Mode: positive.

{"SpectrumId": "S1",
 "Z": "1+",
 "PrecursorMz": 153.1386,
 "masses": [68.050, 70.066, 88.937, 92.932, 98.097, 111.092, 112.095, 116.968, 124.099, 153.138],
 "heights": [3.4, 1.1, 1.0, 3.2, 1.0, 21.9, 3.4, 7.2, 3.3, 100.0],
 "assignment": ["C4H6N+ (loss of C5H11N)", "C4H8N+ (loss of C5H9N)", "", "", "C6H12N+ (loss of C3H5N)", "C6H11N2+ (loss of C3H6)", "", "", "", "precursor"]}
Assignment: The ion is C9H17N2+. Confidence 0.99. RT = 1.1 min

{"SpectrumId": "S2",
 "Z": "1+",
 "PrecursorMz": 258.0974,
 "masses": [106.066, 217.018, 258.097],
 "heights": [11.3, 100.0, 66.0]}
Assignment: Unassigned. RT = 1.2 min

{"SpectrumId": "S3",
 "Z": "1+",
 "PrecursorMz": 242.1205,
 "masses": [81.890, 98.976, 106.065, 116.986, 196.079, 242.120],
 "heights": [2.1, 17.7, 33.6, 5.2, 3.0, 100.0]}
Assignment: Unknown. RT = 1.4 min

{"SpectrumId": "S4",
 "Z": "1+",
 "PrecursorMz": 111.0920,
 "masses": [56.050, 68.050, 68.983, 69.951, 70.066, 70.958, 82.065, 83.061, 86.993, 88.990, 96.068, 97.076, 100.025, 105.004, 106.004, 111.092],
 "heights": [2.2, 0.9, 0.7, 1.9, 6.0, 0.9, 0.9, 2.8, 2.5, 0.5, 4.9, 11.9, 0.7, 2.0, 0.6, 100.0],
 "assignment": ["C3H6N+ (loss of C3H5N)", "C4H6N+ (loss of C2H5N)", "", "", "C4H8N+ (loss of C2H3N)", "", "C5H8N+ (loss of CH3N)", "C4H7N2+ (loss of C2H4)", "", "", "", "C5H9N2+ (loss of CH2)", "", "", "", "precursor"]}
Assignment: The ion is C6H11N2+. Confidence 0.92. RT = 1.5 min

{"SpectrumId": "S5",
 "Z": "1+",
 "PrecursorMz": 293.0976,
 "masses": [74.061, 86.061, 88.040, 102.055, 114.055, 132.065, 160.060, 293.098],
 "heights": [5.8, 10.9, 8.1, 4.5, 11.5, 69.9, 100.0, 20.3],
 "assignment": ["C3H8NO+", "C4H8NO+", "C3H6NO2+", "C4H8NO2+ (loss of C6H9NO6)", "C5H8NO2+ (loss of C5H9NO6)", "C5H10NO3+ (loss of C5H7NO5)", "C6H10NO4+ from *CCN(CC(=O)O)CC(=O)O", "precursor"]}
Assignment: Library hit: EDTA; C10H16N2O8; [M+H]+; OC(=O)CN(CCN(CC(=O)O)CC(=O)O)CC(=O)O. RT = 1.5 min

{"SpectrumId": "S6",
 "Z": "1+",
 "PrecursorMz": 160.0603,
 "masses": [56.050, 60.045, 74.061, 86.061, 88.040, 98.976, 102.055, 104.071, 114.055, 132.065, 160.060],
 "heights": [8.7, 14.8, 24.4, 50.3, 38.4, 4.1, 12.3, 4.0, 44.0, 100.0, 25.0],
 "assignment": ["C3H6N+ (loss of C3H4O4)", "C2H6NO+ (loss of C4H4O3)", "C3H8NO+ (loss of C3H2O3)", "C4H8NO+ (loss of C2H2O3)", "C3H6NO2+ (loss of C3H4O2)", "", "C4H8NO2+ (loss of C2H2O2)", "C4H10NO2+ (loss of C2O2)", "C5H8NO2+ (loss of CH2O2)", "C5H10NO3+ (loss of CO)", "precursor"]}
Assignment: The ion is C6H10NO4+. Confidence 1.00. RT = 1.5 min

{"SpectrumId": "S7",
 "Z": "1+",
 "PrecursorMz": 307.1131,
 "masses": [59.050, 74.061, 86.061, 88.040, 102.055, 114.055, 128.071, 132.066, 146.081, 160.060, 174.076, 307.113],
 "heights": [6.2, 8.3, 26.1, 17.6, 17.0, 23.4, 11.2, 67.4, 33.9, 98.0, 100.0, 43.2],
 "assignment": ["C3H7O+", "C3H8NO+", "C4H8NO+", "C3H6NO2+", "C4H8NO2+", "C5H8NO2+ (loss of C6H11NO6)", "C6H10NO2+ (loss of C5H9NO6)", "C5H10NO3+ (loss of C6H9NO5)", "C6H12NO3+ (loss of C5H7NO5)", "C6H10NO4+ (loss of C5H9NO4)", "C7H12NO4+ (loss of C4H7NO4)", "precursor"]}
Assignment: Likely formula C11H18N2O8 ([M+H]+, ion C11H19N2O8+). Confidence 1.00. RT = 1.5 min.
Chance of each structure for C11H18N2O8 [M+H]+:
  14% CC(C(=O)O)N(CCN(CC(=O)O)CC(=O)O)CC(=O)O
  4% COC(=O)CN(CCN(CC(=O)O)CC(=O)O)CC(=O)O (in silico)
  3% CC(CN(CC(=O)O)CC(=O)O)N(CC(=O)O)CC(=O)O
  79% none of these

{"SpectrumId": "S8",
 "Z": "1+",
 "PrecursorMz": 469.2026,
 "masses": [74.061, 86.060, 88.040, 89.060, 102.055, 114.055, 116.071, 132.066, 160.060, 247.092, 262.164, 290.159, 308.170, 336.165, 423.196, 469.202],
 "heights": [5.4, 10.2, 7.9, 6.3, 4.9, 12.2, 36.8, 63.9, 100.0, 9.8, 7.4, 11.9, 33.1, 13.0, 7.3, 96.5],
 "assignment": ["C3H8NO+", "C4H8NO+", "C3H6NO2+", "C4H9O2+", "C4H8NO2+", "C5H8NO2+", "C5H10NO2+", "C5H10NO3+", "C6H10NO4+", "C9H15N2O6+", "", "", "", "", "", "precursor"]}
Assignment: Likely formula C18H32N2O12 ([M+H]+, ion C18H33N2O12+). Confidence 0.91. RT = 1.5 min.
Chance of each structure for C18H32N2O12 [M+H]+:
  7% O=C(O)CN(CCN(CC(=O)O)CC(=O)OCCOCCOCCOCCO)CC(=O)O (in silico)
  5% O=C(O)CN(CCOCCOCCOCCOCCN(CC(=O)O)CC(=O)O)CC(=O)O (in silico)
  4% O=C(O)CN(CCN(CC(=O)OCCOCCO)CC(=O)OCCOCCO)CC(=O)O
  84% none of these

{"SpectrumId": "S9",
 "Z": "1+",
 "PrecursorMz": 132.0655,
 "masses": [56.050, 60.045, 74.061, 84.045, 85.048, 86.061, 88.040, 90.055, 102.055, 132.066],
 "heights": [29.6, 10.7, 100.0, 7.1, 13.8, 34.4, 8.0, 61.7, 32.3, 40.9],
 "assignment": ["C3H6N+ (loss of C2H4O3)", "", "C3H8NO+ (loss of C2H2O2)", "C4H6NO+ (loss of CH4O2)", "", "C4H8NO+ (loss of CH2O2)", "", "C3H8NO2+ (loss of C2H2O)", "C4H8NO2+ (loss of CH2O)", "precursor"]}
Assignment: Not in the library, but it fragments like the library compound (CC(=O)NC(C(=O)O)C(C)O) offset by -30.0106 = -CH2O. That gives C5H9NO3 ([M+H]+). The link is tentative. Co-elutes with S5, which gives this ion as a fragment: possibly formed in the source. RT = 1.6 min

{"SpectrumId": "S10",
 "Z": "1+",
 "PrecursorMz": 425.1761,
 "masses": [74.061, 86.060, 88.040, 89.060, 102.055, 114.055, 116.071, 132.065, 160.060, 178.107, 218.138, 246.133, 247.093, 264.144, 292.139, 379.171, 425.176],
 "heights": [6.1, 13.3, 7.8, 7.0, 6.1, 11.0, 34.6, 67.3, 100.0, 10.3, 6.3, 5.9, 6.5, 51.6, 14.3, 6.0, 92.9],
 "assignment": ["C3H8NO+", "C4H8NO+", "C3H6NO2+", "C4H9O2+", "C4H8NO2+", "C5H8NO2+", "C5H10NO2+", "C5H10NO3+", "C6H10NO4+", "C7H16NO4+", "", "", "C9H15N2O6+ (loss of C7H14O5)", "", "", "", "precursor"]}
Assignment: Likely formula C16H28N2O11 ([M+H]+, ion C16H29N2O11+). Confidence 0.95. RT = 1.6 min.
Chance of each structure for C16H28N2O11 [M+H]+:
  46% O=C(O)CN(CCOCCOCCOCCN(CC(=O)O)CC(=O)O)CC(=O)O
  7% O=C(O)CN(CCN(CC(=O)O)CC(=O)OCCOCCOCCO)CC(=O)O (in silico)
  47% none of these

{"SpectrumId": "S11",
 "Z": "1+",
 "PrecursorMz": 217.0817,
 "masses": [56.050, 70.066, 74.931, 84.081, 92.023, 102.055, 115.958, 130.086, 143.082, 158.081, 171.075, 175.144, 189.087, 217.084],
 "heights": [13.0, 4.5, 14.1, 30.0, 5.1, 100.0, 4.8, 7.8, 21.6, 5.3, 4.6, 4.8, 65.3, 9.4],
 "assignment": ["C3H6N+ (loss of C5H7NO5)", "C4H8N+ (loss of C4H5NO5)", "", "C5H10N+ (loss of C3H3NO5)", "", "C4H8NO2+ (loss of C4H5NO3)", "", "C6H12NO2+ (loss of C2HNO3)", "C6H11N2O2+ (loss of C2H2O3)", "C7H12NO3+ (loss of CHNO2)", "", "", "C7H13N2O4+ (loss of CO)", "precursor"]}
Assignment: The ion is C8H13N2O5+. Confidence 0.99. RT = 1.6 min.
Chance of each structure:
  15% Ethylenediaminetriacetic acid, O=C(O)CNCCN(CC(=O)O)CC(=O)O as [M+H-H2O]+
  4% 2-[4-(carboxymethyl)-3-oxopiperazin-1-yl]acetic acid, O=C(O)CN1CCN(CC(=O)O)C(=O)C1 as [M+H]+
  81% none of these

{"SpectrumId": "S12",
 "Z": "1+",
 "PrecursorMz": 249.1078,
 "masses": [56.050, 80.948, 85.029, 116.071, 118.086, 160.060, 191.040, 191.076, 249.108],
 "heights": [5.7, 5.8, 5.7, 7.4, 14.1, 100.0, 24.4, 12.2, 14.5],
 "assignment": ["C3H6N+ (loss of C6H11NO6)", "", "C4H5O2+ (loss of C5H12N2O4)", "C5H10NO2+ (loss of C4H7NO4)", "C5H12NO2+ (loss of C4H5NO4)", "C6H10NO4+ (loss of C3H7NO2)", "", "", "precursor"]}
Assignment: Likely formula C9H16N2O6 ([M+H]+, ion C9H17N2O6+). Likely class: Carboxylic acids and derivatives. Confidence 0.96. RT = 1.6 min.
Chance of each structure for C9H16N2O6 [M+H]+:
  12% 2-[2-[bis(carboxymethyl)amino]ethyl-methylamino]acetic acid, CN(CCN(CC(=O)O)CC(=O)O)CC(=O)O
  4% CC(NCCNC(CC(=O)O)C(=O)O)C(=O)O (in silico)
  84% none of these

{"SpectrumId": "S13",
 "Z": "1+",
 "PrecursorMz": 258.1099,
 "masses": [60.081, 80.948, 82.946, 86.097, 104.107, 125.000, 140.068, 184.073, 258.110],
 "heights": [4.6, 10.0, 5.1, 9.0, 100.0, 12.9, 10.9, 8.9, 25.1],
 "assignment": ["C3H10N+ (loss of C5H11O6P)", "", "", "C5H12N+ (loss of C3H9O6P)", "C5H14NO+ (loss of C3H7O5P)", "C2H6O4P+ (loss of C6H15NO2)", "", "C5H15NO4P+ (loss of C3H6O2)", "precursor"]}
Assignment: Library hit: Glycero-3-phosphocholine; C8H21NO6P; [M]+; C(C[N+](C)(C)C)OP(=O)(O)OCC(O)CO. RT = 1.6 min

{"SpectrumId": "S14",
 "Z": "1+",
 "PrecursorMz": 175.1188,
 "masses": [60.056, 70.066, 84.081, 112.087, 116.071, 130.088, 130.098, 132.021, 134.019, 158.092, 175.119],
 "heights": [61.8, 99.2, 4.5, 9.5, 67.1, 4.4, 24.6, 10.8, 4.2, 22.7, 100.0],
 "assignment": ["", "C4H8N+ (loss of C2H7N3O2)", "", "", "C5H10NO2+ from *CCCC(N)C(=O)O", "", "C5H12N3O+ (loss of CH3NO)", "", "", "C6H12N3O2+ (loss of NH3)", "precursor"]}
Assignment: C6H14N4O2, seen as [M+H]+. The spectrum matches Arginine, N=C(N)NCCCC(N)C(=O)O (MSI level 2). RT = 1.6 min

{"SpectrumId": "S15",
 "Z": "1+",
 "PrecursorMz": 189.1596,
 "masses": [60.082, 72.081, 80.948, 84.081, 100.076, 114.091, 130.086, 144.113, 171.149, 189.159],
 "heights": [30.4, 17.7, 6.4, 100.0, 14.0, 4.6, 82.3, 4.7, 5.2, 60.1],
 "assignment": ["C3H10N+ (loss of C6H11NO2)", "C4H10N+ (loss of C5H11NO2)", "", "C5H10N+ (loss of C4H11NO2)", "C5H10NO+ (loss of C4H11NO)", "C6H12NO+ (loss of C3H9NO)", "C6H12NO2+ (loss of C3H9N)", "", "", "precursor"]}
Assignment: The ion is C9H21N2O2+. Likely class: Carboxylic acids and derivatives. Confidence 1.00. RT = 1.6 min

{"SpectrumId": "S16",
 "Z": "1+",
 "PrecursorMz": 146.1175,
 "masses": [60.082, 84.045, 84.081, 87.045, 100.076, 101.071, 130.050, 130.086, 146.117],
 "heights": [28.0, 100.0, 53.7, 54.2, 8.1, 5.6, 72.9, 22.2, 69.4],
 "assignment": ["C3H10N+ (loss of C4H6O2)", "C4H6NO+ (loss of C3H10O)", "C5H10N+ (loss of C2H6O2)", "C4H7O2+ (loss of C3H9N)", "C5H10NO+ (loss of C2H6O)", "", "", "C6H12NO2+ (loss of CH4)", "precursor"]}
Assignment: The ion is C7H16NO2+. Confidence 1.00. RT = 1.6 min

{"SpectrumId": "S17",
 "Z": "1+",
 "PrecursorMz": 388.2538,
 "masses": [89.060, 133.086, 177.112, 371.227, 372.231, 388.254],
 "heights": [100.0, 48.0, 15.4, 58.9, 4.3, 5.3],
 "assignment": ["C4H9O2+ from *CCOCCO", "C6H13O3+ from *CCOCCOCCO", "C8H17O4+ from *CCOCCOCCOCCO", "", "", "precursor"]}
Assignment: Octaethylene glycol, OCCOCCOCCOCCOCCOCCOCCOCCO; C16H34O9, [M+NH4]+. No standard was run. Confidence 0.92. RT = 1.7 min.
Chance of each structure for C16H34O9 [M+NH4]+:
  92% Octaethylene glycol, OCCOCCOCCOCCOCCOCCOCCOCCO
  8% none of these

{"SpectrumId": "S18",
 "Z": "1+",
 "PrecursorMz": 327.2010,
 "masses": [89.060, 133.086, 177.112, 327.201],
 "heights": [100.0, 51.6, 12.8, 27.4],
 "assignment": ["C4H9O2+", "C6H13O3+ (loss of C8H18O5)", "C8H17O4+ (loss of C6H14O4)", "precursor"]}
Assignment: The ion is C14H31O8+. Confidence 1.00. RT = 1.7 min

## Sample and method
Instrument: Q-Exactive MS
Study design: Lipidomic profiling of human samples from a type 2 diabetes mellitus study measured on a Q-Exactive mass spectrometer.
Sample metadata: run type: pooled QC
Title: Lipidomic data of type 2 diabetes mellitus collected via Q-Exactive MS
